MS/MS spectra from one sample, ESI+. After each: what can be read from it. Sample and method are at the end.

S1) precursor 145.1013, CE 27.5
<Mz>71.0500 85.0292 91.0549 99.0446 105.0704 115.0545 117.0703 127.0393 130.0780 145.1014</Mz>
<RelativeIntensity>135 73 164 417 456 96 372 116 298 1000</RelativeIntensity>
<label>"" "" "C7H7+" "" "C8H9+" "C9H7+" "C9H9+" "" "C10H10+•" "C11H13+ precursor"</label>
Result: Ion formula C11H13+; adduct and structure open. Estimated probability 0.99.

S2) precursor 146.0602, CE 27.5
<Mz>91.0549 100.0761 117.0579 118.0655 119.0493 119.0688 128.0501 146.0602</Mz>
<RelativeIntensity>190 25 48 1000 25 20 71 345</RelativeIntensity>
<label>"C7H7+" "" "" "C8H8N+" "" "" "C9H6N+" "C9H8NO+ precursor"</label>
Result: Ion formula C9H8NO+; adduct and structure open. Estimated probability 1.00.

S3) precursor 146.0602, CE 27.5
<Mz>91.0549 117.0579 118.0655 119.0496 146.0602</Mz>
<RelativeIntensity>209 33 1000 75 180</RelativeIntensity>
<label>"C7H7+" "" "C8H8N+" "C8H7O+" "C9H8NO+ precursor"</label>
Result: Ion formula C9H8NO+; adduct and structure open. Estimated probability 1.00.

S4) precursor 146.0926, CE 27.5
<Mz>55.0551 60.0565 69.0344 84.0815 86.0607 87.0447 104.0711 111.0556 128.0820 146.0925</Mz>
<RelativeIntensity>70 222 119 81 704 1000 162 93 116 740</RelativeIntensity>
<label>"" "" "C4H5O+" "" "C4H8NO+" "C4H7O2+" "C4H10NO2+" "C5H7N2O+" "C5H10N3O+" "C5H12N3O2+ precursor"</label>
Result: [M+H]+ of 4-guanidinobutanoic acid (C5H11N3O2); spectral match. N=C(N)NCCCC(=O)O.

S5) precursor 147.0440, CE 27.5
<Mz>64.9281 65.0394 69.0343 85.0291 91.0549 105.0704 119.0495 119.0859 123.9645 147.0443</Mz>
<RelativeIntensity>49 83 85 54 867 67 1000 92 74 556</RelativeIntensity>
<label>"" "C5H5+" "" "" "C7H7+" "" "C8H7O+" "" "" "C9H7O2+ precursor"</label>
Result: Ion formula C9H7O2+; adduct and structure open. Estimated probability 1.00.

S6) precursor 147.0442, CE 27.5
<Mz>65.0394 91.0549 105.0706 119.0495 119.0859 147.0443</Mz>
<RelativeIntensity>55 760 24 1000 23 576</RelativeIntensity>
<label>"C5H5+" "C7H7+" "" "C8H7O+" "" "C9H7O2+ precursor"</label>
Result: Ion formula C9H7O2+; adduct and structure open. Estimated probability 1.00.

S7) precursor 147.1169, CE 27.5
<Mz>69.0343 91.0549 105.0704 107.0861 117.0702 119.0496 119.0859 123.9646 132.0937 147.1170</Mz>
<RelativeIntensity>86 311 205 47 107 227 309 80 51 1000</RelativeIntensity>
<label>"" "C7H7+" "C8H9+" "C8H11+" "C9H9+" "" "C9H11+" "" "C10H12+•" "C11H15+ precursor"</label>
Result: Ion formula C11H15+; adduct and structure open. Estimated probability 1.00.

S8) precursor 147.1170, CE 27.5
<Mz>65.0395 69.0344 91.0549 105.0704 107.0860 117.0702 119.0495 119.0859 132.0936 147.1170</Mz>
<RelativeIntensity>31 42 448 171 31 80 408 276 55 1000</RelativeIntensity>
<label>"C5H5+" "" "C7H7+" "C8H9+" "C8H11+" "C9H9+" "" "C9H11+" "C10H12+•" "C11H15+ precursor"</label>
Result: Ion formula C11H15+; adduct and structure open. Estimated probability 1.00.

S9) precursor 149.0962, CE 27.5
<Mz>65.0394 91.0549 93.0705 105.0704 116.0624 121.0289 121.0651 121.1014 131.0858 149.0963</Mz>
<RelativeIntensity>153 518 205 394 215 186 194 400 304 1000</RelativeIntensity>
<label>"C5H5+" "C7H7+" "C7H9+" "C8H9+" "C9H8+•" "" "C8H9O+" "C9H13+" "C10H11+" "C10H13O+ precursor"</label>
Result: Ion formula C10H13O+; adduct and structure open. Estimated probability 1.00.

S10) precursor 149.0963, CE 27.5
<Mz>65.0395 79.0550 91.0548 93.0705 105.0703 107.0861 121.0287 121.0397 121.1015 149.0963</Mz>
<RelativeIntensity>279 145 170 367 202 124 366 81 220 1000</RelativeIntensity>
<label>"C5H5+" "C6H7+" "C7H7+" "C7H9+" "C8H9+" "C8H11+" "" "" "C9H13+" "C10H13O+ precursor"</label>
Result: Ion formula C10H13O+; adduct and structure open. Estimated probability 1.00.

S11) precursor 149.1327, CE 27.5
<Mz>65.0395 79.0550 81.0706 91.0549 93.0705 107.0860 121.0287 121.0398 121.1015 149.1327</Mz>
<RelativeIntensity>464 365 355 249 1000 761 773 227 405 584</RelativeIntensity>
<label>"C5H5+" "C6H7+" "C6H9+" "C7H7+" "C7H9+" "C8H11+" "" "" "C9H13+" "C11H17+ precursor"</label>
Result: Ion formula C11H17+; adduct and structure open. Estimated probability 1.00.

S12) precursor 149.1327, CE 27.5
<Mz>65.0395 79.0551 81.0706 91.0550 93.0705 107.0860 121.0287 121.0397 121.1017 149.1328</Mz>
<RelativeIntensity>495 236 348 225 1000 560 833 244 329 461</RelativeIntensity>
<label>"C5H5+" "C6H7+" "C6H9+" "C7H7+" "C7H9+" "C8H11+" "" "" "C9H13+" "C11H17+ precursor"</label>
Result: Ion formula C11H17+; adduct and structure open. Estimated probability 1.00.

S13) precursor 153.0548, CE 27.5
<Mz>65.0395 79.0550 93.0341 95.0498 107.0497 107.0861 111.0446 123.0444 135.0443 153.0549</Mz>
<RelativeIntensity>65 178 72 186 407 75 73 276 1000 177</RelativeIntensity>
<label>"C5H5+" "C6H7+" "C6H5O+" "C6H7O+" "C7H7O+" "" "C6H7O2+" "C7H7O2+" "C8H7O2+" "C8H9O3+ precursor"</label>
Result: Ion formula C8H9O3+; adduct and structure open. Estimated probability 1.00.

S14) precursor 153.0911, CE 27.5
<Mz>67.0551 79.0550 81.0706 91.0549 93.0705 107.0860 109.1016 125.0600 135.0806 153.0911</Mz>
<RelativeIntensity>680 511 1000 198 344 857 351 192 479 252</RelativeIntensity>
<label>"C5H7+" "C6H7+" "C6H9+" "C7H7+" "C7H9+" "C8H11+" "C8H13+" "C7H9O2+" "C9H11O+" "C9H13O2+ precursor"</label>
Result: Ion formula C9H13O2+; adduct and structure open. Estimated probability 1.00.

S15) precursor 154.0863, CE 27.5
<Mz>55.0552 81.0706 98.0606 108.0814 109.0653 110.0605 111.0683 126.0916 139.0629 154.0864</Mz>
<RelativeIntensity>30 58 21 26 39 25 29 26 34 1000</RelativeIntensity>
<label>"C4H7+" "C6H9+" "C5H8NO+" "C7H10N+" "C7H9O+" "C6H8NO+" "" "C7H12NO+" "C7H9NO2+•" "C8H12NO2+ precursor"</label>
Result: Likely formula C8H11NO2 ([M+H]+, ion C8H12NO2+). Estimated probability 0.85.

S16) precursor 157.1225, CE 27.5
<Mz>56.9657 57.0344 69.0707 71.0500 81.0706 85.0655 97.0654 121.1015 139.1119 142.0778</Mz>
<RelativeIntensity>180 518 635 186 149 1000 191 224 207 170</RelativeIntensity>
<label>"" "C3H5O+" "C5H9+" "C4H7O+" "C6H9+" "C5H9O+" "C6H9O+" "C9H13+" "C9H15O+" ""</label>
Result: Likely formula C9H16O2 ([M+H]+, ion C9H17O2+). Estimated probability 0.92.
Chance of each structure for C9H16O2 [M+H]+: 6-hydroxynon-3-en-2-one, CCCC(O)CC=CC(C)=O: 0.07 | 5-hydroxy-4-methyloct-6-en-3-one, CC=CC(O)C(C)C(=O)CC: 0.04 | not listed: 0.89

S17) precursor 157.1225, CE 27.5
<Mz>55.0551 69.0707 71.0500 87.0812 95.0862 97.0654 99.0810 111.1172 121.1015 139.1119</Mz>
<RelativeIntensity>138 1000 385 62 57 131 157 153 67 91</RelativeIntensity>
<label>"C4H7+" "C5H9+" "C4H7O+" "C5H11O+" "C7H11+" "C6H9O+" "C6H11O+" "C8H15+" "C9H13+" "C9H15O+"</label>
Result: Likely formula C9H16O2 ([M+H]+, ion C9H17O2+). Estimated probability 0.96.
Chance of each structure for C9H16O2 [M+H]+: Delta-nonalactone, CCCCC1CCCC(=O)O1: 0.05 | 5-butan-2-yl-3-methyloxolan-2-one, CCC(C)C1CC(C)C(=O)O1: 0.04 | 3-methyl-6-propyloxan-2-one, CCCC1CCC(C)C(=O)O1: 0.04 | 7-ethyl-3-methyloxepan-2-one, CCC1CCCC(C)C(=O)O1: 0.04 | not listed: 0.83

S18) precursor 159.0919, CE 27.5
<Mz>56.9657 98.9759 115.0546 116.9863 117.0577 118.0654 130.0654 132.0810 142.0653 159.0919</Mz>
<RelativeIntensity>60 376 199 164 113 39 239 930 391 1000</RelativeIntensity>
<label>"" "" "C9H7+" "" "C8H7N+•" "C8H8N+" "C9H8N+" "C9H10N+" "C10H8N+" "C10H11N2+ precursor"</label>
Result: Ion formula C10H11N2+; adduct and structure open. Estimated probability 1.00.

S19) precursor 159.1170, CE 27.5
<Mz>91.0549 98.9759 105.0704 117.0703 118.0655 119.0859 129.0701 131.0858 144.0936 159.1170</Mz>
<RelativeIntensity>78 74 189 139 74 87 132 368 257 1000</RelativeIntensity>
<label>"C7H7+" "" "C8H9+" "C9H9+" "" "C9H11+" "C10H9+" "C10H11+" "C11H12+•" "C12H15+ precursor"</label>
Result: Ion formula C12H15+; adduct and structure open. Estimated probability 0.99.

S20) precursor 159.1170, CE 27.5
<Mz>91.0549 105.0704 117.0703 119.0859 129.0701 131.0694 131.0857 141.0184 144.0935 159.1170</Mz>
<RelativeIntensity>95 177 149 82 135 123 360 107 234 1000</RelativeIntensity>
<label>"C7H7+" "C8H9+" "C9H9+" "C9H11+" "C10H9+" "" "C10H11+" "" "C11H12+•" "C12H15+ precursor"</label>
Result: Ion formula C12H15+; adduct and structure open. Estimated probability 0.99.

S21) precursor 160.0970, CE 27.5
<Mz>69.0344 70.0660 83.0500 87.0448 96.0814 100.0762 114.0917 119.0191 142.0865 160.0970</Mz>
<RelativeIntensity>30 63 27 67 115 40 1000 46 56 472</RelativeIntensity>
<label>"C4H5O+" "C4H8N+" "" "C4H7O2+" "C6H10N+" "" "C6H12NO+" "" "C7H12NO2+" "C7H14NO3+ precursor"</label>
Result: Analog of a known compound (CC(NCC(O)C(O)CO)C(=O)O); mass difference -34.0055, -H2O2. That gives C7H13NO3 ([M+H]+). Reads as H2O2 fewer. The link is tentative.

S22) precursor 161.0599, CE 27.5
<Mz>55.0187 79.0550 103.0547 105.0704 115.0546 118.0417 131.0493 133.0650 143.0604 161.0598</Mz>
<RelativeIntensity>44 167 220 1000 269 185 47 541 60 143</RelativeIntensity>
<label>"C3H3O+" "C6H7+" "C8H7+" "C8H9+" "C9H7+" "C8H6O+•" "C9H7O+" "C9H9O+" "" "C10H9O2+ precursor"</label>
Result: Ion formula C10H9O2+; adduct and structure open. Estimated probability 1.00.
Chance of each structure for C10H8O2 [M+H]+: Viburtinal, Cc1cocc2c(C=O)ccc1-2: 0.09 | 3-methyl-1-benzofuran-7-carbaldehyde, Cc1coc2c(C=O)cccc12: 0.04 | not listed: 0.87

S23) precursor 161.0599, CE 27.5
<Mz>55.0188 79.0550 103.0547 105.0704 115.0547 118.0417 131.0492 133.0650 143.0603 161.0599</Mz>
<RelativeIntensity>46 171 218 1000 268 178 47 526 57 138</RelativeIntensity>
<label>"C3H3O+" "C6H7+" "C8H7+" "C8H9+" "C9H7+" "C8H6O+•" "C9H7O+" "C9H9O+" "" "C10H9O2+ precursor"</label>
Result: Ion formula C10H9O2+; adduct and structure open. Estimated probability 1.00.
Chance of each structure for C10H8O2 [M+H]+: Viburtinal, Cc1cocc2c(C=O)ccc1-2: 0.09 | 3-methyl-1-benzofuran-7-carbaldehyde, Cc1coc2c(C=O)cccc12: 0.04 | not listed: 0.87

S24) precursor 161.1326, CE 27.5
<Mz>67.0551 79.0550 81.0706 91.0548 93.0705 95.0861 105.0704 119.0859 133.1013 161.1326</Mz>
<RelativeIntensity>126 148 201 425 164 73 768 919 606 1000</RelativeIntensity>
<label>"C5H7+" "C6H7+" "C6H9+" "C7H7+" "C7H9+" "C7H11+" "C8H9+" "C9H11+" "C10H13+" "C12H17+ precursor"</label>
Result: Ion formula C12H17+; adduct and structure open. Estimated probability 0.99.

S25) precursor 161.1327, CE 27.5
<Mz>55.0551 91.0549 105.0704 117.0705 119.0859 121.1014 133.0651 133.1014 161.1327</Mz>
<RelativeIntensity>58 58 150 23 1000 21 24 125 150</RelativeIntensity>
<label>"C4H7+" "C7H7+" "C8H9+" "" "C9H11+" "" "" "C10H13+" "C12H17+ precursor"</label>
Result: Ion formula C12H17+; adduct and structure open. Estimated probability 1.00.

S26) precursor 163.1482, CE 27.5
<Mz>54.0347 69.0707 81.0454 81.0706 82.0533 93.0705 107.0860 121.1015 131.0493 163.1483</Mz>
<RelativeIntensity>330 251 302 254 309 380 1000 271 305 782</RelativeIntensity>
<label>"" "C5H9+" "" "C6H9+" "" "C7H9+" "C8H11+" "C9H13+" "" "C12H19+ precursor"</label>
Result: Ion formula C12H19+; adduct and structure open. Estimated probability 0.99.

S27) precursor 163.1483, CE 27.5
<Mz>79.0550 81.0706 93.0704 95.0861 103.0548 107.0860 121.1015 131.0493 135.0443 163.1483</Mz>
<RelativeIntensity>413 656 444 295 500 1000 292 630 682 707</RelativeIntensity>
<label>"C6H7+" "C6H9+" "C7H9+" "C7H11+" "" "C8H11+" "C9H13+" "" "" "C12H19+ precursor"</label>
Result: Ion formula C12H19+; adduct and structure open. Estimated probability 1.00.

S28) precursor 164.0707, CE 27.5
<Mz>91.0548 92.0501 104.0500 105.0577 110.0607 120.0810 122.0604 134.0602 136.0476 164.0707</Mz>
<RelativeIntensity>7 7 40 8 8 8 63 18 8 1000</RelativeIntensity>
<label>"C7H7+" "C6H6N+" "C7H6N+" "C7H7N+•" "C6H8NO+" "C8H10N+" "C7H8NO+" "C8H8NO+" "" "C9H10NO2+ precursor"</label>
Result: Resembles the [M+H]+ spectrum of Methyl nicotinate (COC(=O)c1cccnc1, m/z 138.0550); the precursor differs by +C2H2. That gives C9H9NO2 ([M+H]+). Treat the relationship as a lead only.

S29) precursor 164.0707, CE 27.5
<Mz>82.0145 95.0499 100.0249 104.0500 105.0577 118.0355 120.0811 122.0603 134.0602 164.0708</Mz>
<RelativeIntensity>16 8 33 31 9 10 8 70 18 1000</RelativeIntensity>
<label>"" "C6H7O+" "" "C7H6N+" "C7H7N+•" "" "C8H10N+" "C7H8NO+" "C8H8NO+" "C9H10NO2+ precursor"</label>
Result: Ion formula C9H10NO2+; adduct and structure open. Estimated probability 0.99.

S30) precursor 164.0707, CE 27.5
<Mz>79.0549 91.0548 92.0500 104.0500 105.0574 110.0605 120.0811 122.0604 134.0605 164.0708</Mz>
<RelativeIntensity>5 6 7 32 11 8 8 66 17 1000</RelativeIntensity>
<label>"C6H7+" "C7H7+" "C6H6N+" "C7H6N+" "C7H7N+•" "C6H8NO+" "C8H10N+" "C7H8NO+" "C8H8NO+" "C9H10NO2+ precursor"</label>
Result: Ion formula C9H10NO2+; adduct and structure open. Estimated probability 0.99.

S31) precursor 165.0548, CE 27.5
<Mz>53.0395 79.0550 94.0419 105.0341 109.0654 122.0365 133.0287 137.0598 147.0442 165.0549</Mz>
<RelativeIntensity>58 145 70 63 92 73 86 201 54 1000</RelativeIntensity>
<label>"C4H5+" "C6H7+" "C6H6O+•" "C7H5O+" "C7H9O+" "C7H6O2+•" "C8H5O2+" "C8H9O2+" "C9H7O2+" "C9H9O3+ precursor"</label>
Result: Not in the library, but it fragments like 5,7-Dimethoxyphthalide (COc1cc2c(c(OC)c1)C(=O)OC2) offset by -30.0106 = -CH2O. Ion C9H9O3+, neutral C9H8O3. The scaffold is a hypothesis.

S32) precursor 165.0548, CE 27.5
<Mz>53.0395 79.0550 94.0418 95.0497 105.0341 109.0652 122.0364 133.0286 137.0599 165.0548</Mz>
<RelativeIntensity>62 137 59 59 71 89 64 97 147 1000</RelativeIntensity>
<label>"C4H5+" "C6H7+" "C6H6O+•" "C6H7O+" "C7H5O+" "C7H9O+" "C7H6O2+•" "C8H5O2+" "C8H9O2+" "C9H9O3+ precursor"</label>
Result: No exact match. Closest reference: 5,7-Dimethoxyphthalide, COc1cc2c(c(OC)c1)C(=O)OC2 ([M+H]+ 195.0652), shifted by -30.0106 (-CH2O). So [M+H]+ of C9H8O3. The scaffold is a hypothesis.

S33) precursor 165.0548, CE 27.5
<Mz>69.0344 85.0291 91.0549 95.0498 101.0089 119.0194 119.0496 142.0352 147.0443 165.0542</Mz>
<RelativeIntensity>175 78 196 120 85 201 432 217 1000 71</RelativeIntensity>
<label>"" "" "C7H7+" "C6H7O+" "" "" "C8H7O+" "" "C9H7O2+" "C9H9O3+ precursor"</label>
Result: C9H8O3, [M+H]+: p-coumaric acid or an isomer (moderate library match). O=C(O)C=Cc1ccc(O)cc1 The isomer 3-hydroxycinnamic acid (O=C(O)C=Cc1cccc(O)c1) fits about as well.

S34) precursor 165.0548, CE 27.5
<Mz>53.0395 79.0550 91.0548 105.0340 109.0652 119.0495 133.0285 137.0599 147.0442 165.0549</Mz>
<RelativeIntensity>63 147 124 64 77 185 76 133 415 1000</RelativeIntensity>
<label>"C4H5+" "C6H7+" "C7H7+" "C7H5O+" "C7H9O+" "C8H7O+" "C8H5O2+" "C8H9O2+" "C9H7O2+" "C9H9O3+ precursor"</label>
Result: Ion formula C9H9O3+; adduct and structure open. Estimated probability 1.00.

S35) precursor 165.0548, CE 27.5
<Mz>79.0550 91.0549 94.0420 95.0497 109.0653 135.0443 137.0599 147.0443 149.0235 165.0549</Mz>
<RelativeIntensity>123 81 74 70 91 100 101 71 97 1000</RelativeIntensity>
<label>"C6H7+" "C7H7+" "C6H6O+•" "C6H7O+" "C7H9O+" "C8H7O2+" "C8H9O2+" "C9H7O2+" "C8H5O3+" "C9H9O3+ precursor"</label>
Result: Ion formula C9H9O3+; adduct and structure open. Estimated probability 1.00.

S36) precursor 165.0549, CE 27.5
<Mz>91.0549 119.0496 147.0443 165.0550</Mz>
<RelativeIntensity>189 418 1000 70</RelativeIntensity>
<label>"C7H7+" "C8H7O+" "C9H7O2+" "C9H9O3+ precursor"</label>
Result: Neutral formula C9H8O3 ([M+H]+); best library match p-coumaric acid, SMILES O=C(O)C=Cc1ccc(O)cc1. The spectrum does not separate it from 3-hydroxycinnamic acid (O=C(O)C=Cc1cccc(O)c1).

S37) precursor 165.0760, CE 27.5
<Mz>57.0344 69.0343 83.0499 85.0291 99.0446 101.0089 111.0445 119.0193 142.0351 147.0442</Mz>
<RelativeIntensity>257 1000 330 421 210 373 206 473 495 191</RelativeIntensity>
<label>"C3H5O+" "C4H5O+" "C5H7O+" "C4H5O2+" "C5H7O2+" "" "C6H7O2+" "" "" ""</label>
Result: Ion formula C6H13O5+; adduct and structure open. Estimated probability 1.00.
Chance of each structure: Mannitol, OCC(O)C(O)C(O)C(O)CO as [M+H-H2O]+: 0.30 | 1,5-anhydro-glucitol, OCC1OCC(O)C(O)C1O as [M+H]+: 0.08 | 2-(hydroxymethyl)pentane-1,2,3,4,5-pentol, OCC(O)C(O)C(O)(CO)CO as [M+H-H2O]+: 0.04 | OCC(O)C(O)C(O)CC(O)O as [M+H-H2O]+ (in silico): 0.03 | not listed: 0.55

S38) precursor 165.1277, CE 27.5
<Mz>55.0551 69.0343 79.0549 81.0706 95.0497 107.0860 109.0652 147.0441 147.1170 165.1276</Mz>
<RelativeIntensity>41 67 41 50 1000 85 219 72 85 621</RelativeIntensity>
<label>"C4H7+" "C4H5O+" "C6H7+" "C6H9+" "C6H7O+" "C8H11+" "C7H9O+" "" "C11H15+" "C11H17O+ precursor"</label>
Result: Ion formula C11H17O+; adduct and structure open. Estimated probability 1.00.

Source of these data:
Organism listed for the study: Osmanthus fragrans
Mass spectrometer: Q Exactive
Project: Reference metabolome of Osmanthus fragrans, several tissues, redundant spectra removed
